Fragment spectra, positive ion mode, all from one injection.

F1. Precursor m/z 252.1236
intense (above 25% of base peak) | 234.113 [C13H16NO3+ loss of H2O]; 252.122 [precursor]
moderate (5-25%) | 60.081 [C3H10N+]; 175.075 [C11H11O2+ loss of C2H7NO2]; 193.086 [C11H13O3+ loss of C2H5NO]; 206.080; 234.076
faint (below 5%) | 104.107 [C5H14NO+]; 131.049 [C9H7O+]; 147.081 [C10H11O+]
Annotation: C13H18NO4+; most likely C13H17NO4 as [M+H]+. No structure assigned. Estimated probability 0.93. Observed at 2.6 min.

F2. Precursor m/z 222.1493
intense (above 25% of base peak) | 58.065 [C3H8N+]; 119.049 [C8H7O+]; 163.075 [C10H11O2+ loss of C3H9N]; 178.123 [C11H16NO+ loss of C2H4O]; 222.149 [precursor]
moderate (5-25%) | 91.054 [C7H7+]; 135.044 [C8H7O2+ loss of C5H13N]; 145.065 [C10H9O+ loss of C3H11NO]; 163.039; 204.138 [C13H18NO+ loss of H2O]
Annotation: The ion is C13H20NO2+. Estimated probability 1.00. Observed at 2.6 min.

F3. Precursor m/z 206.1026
intense (above 25% of base peak) | 147.080; 171.065 [C8H11O4+ loss of H2O + NH3]; 189.076 [C8H13O5+ loss of NH3]
moderate (5-25%) | 58.065; 76.076; 111.044 [C6H7O2+ loss of C2H9NO3]; 125.060 [C7H9O2+ loss of CH7NO3]; 135.044 [C8H7O2+ loss of H9NO3]; 144.102; 153.055 [C8H9O3+ loss of 2 H2O + NH3]
Annotation: C8H16NO5+; most likely C8H12O5 as [M+NH4]+. No structure assigned. Estimated probability 0.94. Observed at 2.6 min.

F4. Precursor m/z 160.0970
intense (above 25% of base peak) | 98.097 [C6H12N+ loss of CH2O3]; 142.086 [C7H12NO2+ loss of H2O]
moderate (5-25%) | 160.097 [precursor]
faint (below 5%) | 70.065
Annotation: C7H14NO3+; most likely C7H13NO3 as [M+H]+. No structure assigned. Estimated probability 0.93. Observed at 2.6 min.
Ranked candidates for C7H13NO3 [M+H]+: 7-amino-3-oxoheptanoic acid, NCCCCC(=O)CC(=O)O (0.10); not listed (0.90)

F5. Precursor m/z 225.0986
intense (above 25% of base peak) | 165.054; 166.058; 179.069 [C8H9N3O2+•]; 207.088 [C9H11N4O2+ loss of H2O]; 225.095
moderate (5-25%) | 58.065 [C3H8N+]; 93.070 [C7H9+]; 94.074; 122.068; 137.060
Annotation: C9H13N4O3+; most likely C9H12N4O3 as [M+H]+. No structure assigned. Estimated probability 0.95. Observed at 2.7 min.

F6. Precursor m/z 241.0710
intense (above 25% of base peak) | 89.060 [C4H9O2+]; 91.064; 153.055 [C8H9O3+ loss of C3H4O3]; 177.055 [C10H9O3+ loss of CH2O2 + H2O]; 195.065 [C10H11O4+ loss of CH2O2]; 213.076 [C10H13O5+ loss of CO]; 241.069 [precursor]
moderate (5-25%) | 90.063; 135.091; 177.091
Annotation: C11H13O6+; most likely C11H12O6 as [M+H]+. No structure assigned. Estimated probability 0.83. Observed at 2.7 min.

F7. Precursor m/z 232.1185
intense (above 25% of base peak) | 99.044 [C5H7O2+]; 101.060 [C5H9O2+]; 134.118; 197.081 [C10H13O4+ loss of H2O + NH3]; 214.144
moderate (5-25%) | 98.097; 109.065 [C7H9O+]; 116.107; 151.075 [C9H11O2+ loss of CH7NO3]; 170.081 [C8H12NO3+ loss of C2H6O2]
Annotation: The ion is C10H18NO5+. Estimated probability 1.00. Observed at 2.8 min.

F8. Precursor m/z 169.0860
intense (above 25% of base peak) | 127.075 [C7H11O2+ loss of C2H2O]; 169.086 [precursor]
moderate (5-25%) | 81.070 [C6H9+ loss of C3H4O3]; 83.049 [C5H7O+ loss of C4H6O2]; 97.065 [C6H9O+ loss of C3H4O2]; 109.065 [C7H9O+ loss of C2H4O2]; 123.081 [C8H11O+ loss of CH2O2]; 125.060 [C7H9O2+ loss of C2H4O]; 151.039; 151.076 [C9H11O2+ loss of H2O]
Annotation: The ion is C9H13O3+. Estimated probability 1.00. Observed at 2.8 min.

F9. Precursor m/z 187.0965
intense (above 25% of base peak) | 81.070 [C6H9+]; 87.044 [C4H7O2+]; 95.086 [C7H11+ loss of C2H4O4]; 101.060 [C5H9O2+ loss of C4H6O2]; 109.065 [C7H9O+ loss of C2H6O3]; 111.044 [C6H7O2+ loss of C3H8O2]; 123.081 [C8H11O+ loss of CH2O2 + H2O]; 151.075 [C9H11O2+ loss of 2 H2O]; 169.086 [C9H13O3+ loss of H2O]; 169.098
Annotation: The ion is C9H15O4+. Estimated probability 0.98. Observed at 2.8 min.

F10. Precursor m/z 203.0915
intense (above 25% of base peak) | 101.060 [C5H9O2+]; 111.044 [C6H7O2+ loss of C3H8O3]; 129.055 [C6H9O3+ loss of C3H6O2]; 203.093 [precursor]
moderate (5-25%) | 55.054 [C4H7+]; 57.034 [C3H5O+]; 83.049 [C5H7O+]; 123.080 [C8H11O+ loss of CH4O4]; 147.065 [C6H11O4+ loss of C3H4O]; 175.087
Annotation: The ion is C9H15O5+. Estimated probability 1.00. Observed at 2.8 min.
Ranked candidates: 6-(2,3-dihydroxypropoxy)-6-oxohexanoic acid, O=C(O)CCCCC(=O)OCC(O)CO as [M+H-H2O]+ (0.09); 6-(oxiran-2-ylmethoxy)-6-oxohexanoic acid, O=C(O)CCCCC(=O)OCC1CO1 as [M+H]+ (0.03); O=C1CCCCC(=O)OCC(O)CO1 as [M+H]+ (in silico) (0.03); not listed (0.85)

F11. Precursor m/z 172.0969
intense (above 25% of base peak) | 126.091 [C7H12NO+ loss of CH2O2]; 154.086 [C8H12NO2+ loss of H2O]
moderate (5-25%) | 98.060 [C5H8NO+ loss of C3H6O2]; 130.966; 148.977; 172.097 [precursor]
faint (below 5%) | 86.060 [C4H8NO+ loss of C4H6O2]
Annotation: C8H14NO3+; most likely C8H13NO3 as [M+H]+. No structure assigned. Estimated probability 0.86. Observed at 2.8 min.

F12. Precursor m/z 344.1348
intense (above 25% of base peak) | 87.044 [C4H7O2+]; 89.060 [C4H9O2+]; 144.102; 245.081 [C14H13O4+ loss of CH9NO4]; 263.092 [C14H15O5+ loss of CH7NO3]; 281.102 [C14H17O6+ loss of CH5NO2]; 291.087 [C15H15O6+ loss of 2 H2O + NH3]; 309.061; 309.098 [C15H17O7+ loss of H2O + NH3]; 327.108 [C15H19O8+ loss of NH3]
Annotation: The ion is C15H22NO8+. Estimated probability 1.00. Observed at 2.9 min.

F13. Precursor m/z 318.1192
intense (above 25% of base peak) | 118.086; 123.117 [C9H15+]; 200.164; 237.076 [C12H13O5+ loss of CH7NO3]; 255.087 [C12H15O6+ loss of CH5NO2]; 265.071 [C13H13O6+ loss of 2 H2O + NH3]; 265.107; 283.082 [C13H15O7+ loss of H2O + NH3]; 283.118; 301.092 [C13H17O8+ loss of NH3]
Annotation: The ion is C13H20NO8+. Estimated probability 0.91. Observed at 2.9 min.

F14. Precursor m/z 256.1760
intense (above 25% of base peak) | 89.060 [C4H9O2+]; 133.086 [C6H13O3+]; 238.107; 239.149 [C10H23O6+ loss of NH3]
moderate (5-25%) | 192.101; 193.085; 210.112; 221.081; 238.071; 239.091
Annotation: The ion is C10H26NO6+. Another ion of the same compound would help confirm this. Estimated probability 0.97. Observed at 2.9 min.

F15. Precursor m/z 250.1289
intense (above 25% of base peak) | 60.081; 109.065 [C7H9O+]; 169.086 [C9H13O3+ loss of CH7NO3]; 171.065 [C8H11O4+ loss of C2H9NO2]; 187.096 [C9H15O4+ loss of CH5NO2]; 191.070; 232.097
moderate (5-25%) | 191.107; 215.092 [C10H15O5+ loss of H2O + NH3]; 233.102 [C10H17O6+ loss of NH3]
Annotation: The ion is C10H20NO6+. Estimated probability 0.99. Observed at 2.9 min.

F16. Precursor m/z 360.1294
intense (above 25% of base peak) | 87.044 [C4H7O2+]; 261.076 [C14H13O5+ loss of CH9NO4]; 279.087 [C14H15O6+ loss of CH7NO3]; 297.098 [C14H17O7+ loss of CH5NO2]; 307.082 [C15H15O7+ loss of 2 H2O + NH3]; 307.118; 325.092 [C15H17O8+ loss of H2O + NH3]; 325.129; 343.103 [C15H19O9+ loss of NH3]
moderate (5-25%) | 251.091 [C13H15O5+]
Annotation: C15H22NO9+; most likely C15H18O9 as [M+NH4]+. No structure assigned. Estimated probability 0.99. Observed at 2.9 min.

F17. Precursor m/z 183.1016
intense (above 25% of base peak) | 95.086 [C7H11+ loss of C3H4O3]; 123.080 [C8H11O+ loss of C2H4O2]
moderate (5-25%) | 119.086 [C9H11+ loss of CH2O2 + H2O]; 137.096 [C9H13O+ loss of CH2O2]; 165.091 [C10H13O2+ loss of H2O]; 183.101 [precursor]
faint (below 5%) | 113.964; 121.101
Annotation: The ion is C10H15O3+. Estimated probability 1.00. Observed at 2.9 min.

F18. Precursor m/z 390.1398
intense (above 25% of base peak) | 130.159; 263.092 [C14H15O5+]; 291.087 [C15H15O6+ loss of CH9NO4]; 309.097 [C15H17O7+ loss of CH7NO3]; 319.081 [C16H15O7+ loss of H9NO3]; 327.108 [C15H19O8+ loss of CH5NO2]; 337.092 [C16H17O8+ loss of 2 H2O + NH3]; 337.129; 355.102 [C16H19O9+ loss of H2O + NH3]; 373.113 [C16H21O10+ loss of NH3]
Annotation: The ion is C16H24NO10+. Estimated probability 0.97. Observed at 2.9 min.

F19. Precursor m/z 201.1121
intense (above 25% of base peak) | 95.086 [C7H11+]; 123.081 [C8H11O+ loss of C2H6O3]
moderate (5-25%) | 103.039 [C4H7O3+ loss of C6H10O]; 113.060 [C6H9O2+ loss of C4H8O2]; 114.055; 119.086 [C9H11+ loss of CH6O4]; 137.096 [C9H13O+ loss of CH2O2 + H2O]; 155.070 [C8H11O3+ loss of C2H6O]; 165.091 [C10H13O2+ loss of 2 H2O]; 183.101 [C10H15O3+ loss of H2O]
Annotation: The ion is C10H17O4+. Estimated probability 0.99. Observed at 2.9 min.

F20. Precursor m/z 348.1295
intense (above 25% of base peak) | 249.076 [C13H13O5+ loss of CH9NO4]; 267.087 [C13H15O6+ loss of CH7NO3]; 277.071 [C14H13O6+ loss of H9NO3]; 285.097 [C13H17O7+ loss of CH5NO2]; 295.082 [C14H15O7+ loss of 2 H2O + NH3]; 295.118; 313.092 [C14H17O8+ loss of H2O + NH3]; 313.128; 331.102 [C14H19O9+ loss of NH3]
moderate (5-25%) | 239.092 [C12H15O5+]
Annotation: C14H22NO9+; most likely C14H18O9 as [M+NH4]+. No structure assigned. Estimated probability 1.00. Observed at 3.0 min.

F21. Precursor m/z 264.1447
intense (above 25% of base peak) | 103.039 [C4H7O3+]; 169.086 [C9H13O3+ loss of C2H9NO3]; 183.101 [C10H15O3+ loss of CH7NO3]
moderate (5-25%) | 109.065 [C7H9O+]; 123.080 [C8H11O+]; 127.075 [C7H11O2+]; 145.086 [C7H13O3+]; 185.081 [C9H13O4+ loss of C2H9NO2]; 229.107 [C11H17O5+ loss of H2O + NH3]; 247.118 [C11H19O6+ loss of NH3]
Annotation: The ion is C11H22NO6+. Estimated probability 0.99. Observed at 3.0 min.

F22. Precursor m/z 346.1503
intense (above 25% of base peak) | 247.097 [C14H15O4+ loss of CH9NO4]; 265.071 [C13H13O6+ loss of C2H11NO2]; 265.107 [C14H17O5+ loss of CH7NO3]; 275.092 [C15H15O5+ loss of H9NO3]; 283.082 [C13H15O7+ loss of C2H9NO]; 283.118 [C14H19O6+ loss of CH5NO2]; 293.102 [C15H17O6+ loss of 2 H2O + NH3]; 311.077; 311.113 [C15H19O7+ loss of H2O + NH3]; 329.124 [C15H21O8+ loss of NH3]
Annotation: C15H24NO8+; most likely C15H20O8 as [M+NH4]+. No structure assigned. Estimated probability 0.99. Observed at 3.0 min.

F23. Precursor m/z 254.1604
intense (above 25% of base peak) | 87.044 [C4H7O2+]; 175.096 [C8H15O4+ loss of C2H9NO2]
moderate (5-25%) | 73.028 [C3H5O2+]; 89.060 [C4H9O2+]; 131.070 [C6H11O3+]; 151.096 [C6H15O4+]; 193.107 [C8H17O5+ loss of C2H7NO]; 208.096; 236.091; 236.127
Annotation: C10H24NO6+; most likely C10H20O6 as [M+NH4]+. No structure assigned. Estimated probability 0.94. Observed at 3.0 min.
Ranked candidates for C10H20O6 [M+NH4]+: O=CCOCCOCCOCCOCCO (0.25); OCCOCCOCCOCC1OCCO1 (in silico) (0.09); not listed (0.66)

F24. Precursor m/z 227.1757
intense (above 25% of base peak) | 100.112 [C6H14N+]; 209.165 [C12H21N2O+ loss of H2O]; 227.175 [precursor]
faint (below 5%) | 55.054; 83.086
Annotation: The ion is C12H23N2O2+. Estimated probability 1.00. Observed at 3.0 min.

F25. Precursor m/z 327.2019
intense (above 25% of base peak) | 89.060 [C4H9O2+]; 133.086 [C6H13O3+]
moderate (5-25%) | 177.112 [C8H17O4+]; 327.202 [precursor]
Annotation: The ion is C14H31O8+. Estimated probability 1.00. Observed at 3.0 min.

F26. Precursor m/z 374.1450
intense (above 25% of base peak) | 247.096 [C14H15O4+]; 275.092 [C15H15O5+ loss of CH9NO4]; 293.102 [C15H17O6+ loss of CH7NO3]; 303.087 [C16H15O6+ loss of H9NO3]; 311.113 [C15H19O7+ loss of CH5NO2]; 321.097 [C16H17O7+ loss of 2 H2O + NH3]; 321.134; 339.071; 339.108 [C16H19O8+ loss of H2O + NH3]; 357.118 [C16H21O9+ loss of NH3]
Annotation: The ion is C16H24NO9+. Estimated probability 1.00. Observed at 3.0 min.

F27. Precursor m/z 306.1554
intense (above 25% of base peak) | 83.049 [C5H7O+]; 127.039 [C6H7O3+]; 145.050 [C6H9O4+]; 167.070 [C9H11O3+]; 169.086 [C9H13O3+]; 185.081 [C9H13O4+]; 243.123 [C12H19O5+ loss of CH5NO2]; 253.107 [C13H17O5+ loss of 2 H2O + NH3]; 271.082; 271.118 [C13H19O6+ loss of H2O + NH3]
Annotation: C13H24NO7+; most likely C13H20O7 as [M+NH4]+. No structure assigned. Estimated probability 0.92. Observed at 3.0 min.

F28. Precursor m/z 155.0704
intense (above 25% of base peak) | 95.049 [C6H7O+ loss of C2H4O2]; 97.029 [C5H5O2+ loss of C3H6O]; 109.065 [C7H9O+ loss of CH2O2]; 113.060 [C6H9O2+ loss of C2H2O]; 113.964; 131.974; 137.060 [C8H9O2+ loss of H2O]; 155.070 [precursor]
moderate (5-25%) | 72.937; 114.091
Annotation: The ion is C8H11O3+. May be an in-source fragment. Estimated probability 1.00. Observed at 3.1 min.

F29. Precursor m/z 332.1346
intense (above 25% of base peak) | 233.081 [C13H13O4+ loss of CH9NO4]; 251.092 [C13H15O5+ loss of CH7NO3]; 269.102 [C13H17O6+ loss of CH5NO2]; 279.087 [C14H15O6+ loss of 2 H2O + NH3]; 297.098 [C14H17O7+ loss of H2O + NH3]; 297.134; 315.108 [C14H19O8+ loss of NH3]
moderate (5-25%) | 205.086 [C12H13O3+]; 223.096 [C12H15O4+]; 279.123
Annotation: C14H22NO8+; most likely C14H18O8 as [M+NH4]+. No structure assigned. Estimated probability 0.98. Observed at 3.1 min.

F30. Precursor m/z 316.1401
intense (above 25% of base peak) | 217.086 [C13H13O3+ loss of CH9NO4]; 235.097 [C13H15O4+ loss of CH7NO3]; 253.107 [C13H17O5+ loss of CH5NO2]; 263.092 [C14H15O5+ loss of 2 H2O + NH3]; 281.067; 281.102 [C14H17O6+ loss of H2O + NH3]; 299.113 [C14H19O7+ loss of NH3]
moderate (5-25%) | 207.101 [C12H15O3+]; 299.076; 316.141 [precursor]
Annotation: C14H22NO7+; most likely C14H18O7 as [M+NH4]+. No structure assigned. Estimated probability 0.99. Observed at 3.1 min.

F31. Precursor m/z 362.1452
intense (above 25% of base peak) | 263.092 [C14H15O5+ loss of CH9NO4]; 281.102 [C14H17O6+ loss of CH7NO3]; 291.087 [C15H15O6+ loss of H9NO3]; 299.113 [C14H19O7+ loss of CH5NO2]; 309.097 [C15H17O7+ loss of 2 H2O + NH3]; 309.133; 327.108 [C15H19O8+ loss of H2O + NH3]; 345.118 [C15H21O9+ loss of NH3]
moderate (5-25%) | 235.097 [C13H15O4+]; 327.071
Annotation: The ion is C15H24NO9+. Estimated probability 0.99. Observed at 3.1 min.

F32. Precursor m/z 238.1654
intense (above 25% of base peak) | 89.060 [C4H9O2+]; 133.086 [C6H13O3+]; 221.138 [C10H21O5+ loss of NH3]
moderate (5-25%) | 138.055; 220.096; 238.165 [precursor]
faint (below 5%) | 192.101
Annotation: The ion is C10H24NO5+. Estimated probability 1.00. Observed at 3.1 min.

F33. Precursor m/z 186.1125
intense (above 25% of base peak) | 107.086 [C8H11+ loss of CH5NO3]; 125.096 [C8H13O+ loss of CH3NO2]; 186.112 [precursor]
moderate (5-25%) | 74.060 [C3H8NO+]; 101.060 [C5H9O2+ loss of C4H7NO]; 158.117 [C8H16NO2+ loss of CO]; 168.101 [C9H14NO2+ loss of H2O]
faint (below 5%) | 83.049 [C5H7O+]; 88.039
Annotation: The ion is C9H16NO3+. Estimated probability 1.00. Observed at 3.1 min.

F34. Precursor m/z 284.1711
intense (above 25% of base peak) | 73.028 [C3H5O2+]; 89.060 [C4H9O2+]; 133.086 [C6H13O3+]; 239.149 [C10H23O6+ loss of CH3NO]
moderate (5-25%) | 151.096 [C6H15O4+]; 165.055; 177.112 [C8H17O4+]; 248.092; 266.103; 267.145 [C11H23O7+ loss of NH3]
Annotation: C11H26NO7+; most likely C11H22O7 as [M+NH4]+. No structure assigned. Estimated probability 1.00. Observed at 3.1 min.

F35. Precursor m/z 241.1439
intense (above 25% of base peak) | 97.065 [C6H9O+]; 121.101 [C9H13+]; 123.081 [C8H11O+]; 135.080 [C9H11O+]; 177.091 [C11H13O2+ loss of C2H8O2]; 181.086 [C10H13O3+ loss of C3H8O]; 183.101 [C10H15O3+ loss of C3H6O]; 195.101 [C11H15O3+ loss of C2H6O]; 205.086; 223.096
Annotation: The ion is C13H21O4+. May be an in-source fragment. Estimated probability 0.98. Observed at 3.2 min.

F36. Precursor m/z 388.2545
intense (above 25% of base peak) | 89.060 [C4H9O2+ from *CCOCCO]; 133.086 [C6H13O3+ from *CCOCCOCCO]; 371.227 [C16H35O9+ loss of NH3]
moderate (5-25%) | 177.112 [C8H17O4+ from *CCOCCOCCOCCO]
faint (below 5%) | 87.044
Annotation: C16H34O9, seen as [M+NH4]+; assigned to Octaethylene glycol, OCCOCCOCCOCCOCCOCCOCCOCCO. Estimated probability 0.91. Observed at 3.2 min.
Ranked candidates for C16H34O9 [M+NH4]+: Octaethylene glycol, OCCOCCOCCOCCOCCOCCOCCOCCO (0.91); not listed (0.09)

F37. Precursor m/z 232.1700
intense (above 25% of base peak) | 173.096 [C12H13O+ loss of C3H9N]; 232.170 [precursor]
moderate (5-25%) | 109.065 [C7H9O+]; 169.086; 215.092
faint (below 5%) | 58.065; 91.054 [C7H7+]; 197.081
Annotation: The ion is C15H22NO+. Estimated probability 1.00. Observed at 3.2 min.

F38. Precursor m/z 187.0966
intense (above 25% of base peak) | 109.065 [C7H9O+ loss of C2H6O3]; 123.080 [C8H11O+ loss of CH2O2 + H2O]
moderate (5-25%) | 81.070 [C6H9+]; 111.044 [C6H7O2+ loss of C3H8O2]; 127.075 [C7H11O2+ loss of C2H4O2]; 141.091 [C8H13O2+ loss of CH2O2]; 169.086 [C9H13O3+ loss of H2O]
faint (below 5%) | 99.081 [C6H11O+ loss of C3H4O3]
Annotation: C9H15O4+; most likely C9H14O4 as [M+H]+. No structure assigned. Estimated probability 0.89. Observed at 3.2 min.

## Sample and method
Study organism: Cyanobacteria
MS platform: Q Exactive
Preparation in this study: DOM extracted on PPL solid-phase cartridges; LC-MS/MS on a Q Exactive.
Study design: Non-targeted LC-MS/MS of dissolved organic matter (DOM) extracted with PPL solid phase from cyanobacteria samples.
Material: dissolved organic matter PPL extract
Extract: PPL solid phase extraction
Data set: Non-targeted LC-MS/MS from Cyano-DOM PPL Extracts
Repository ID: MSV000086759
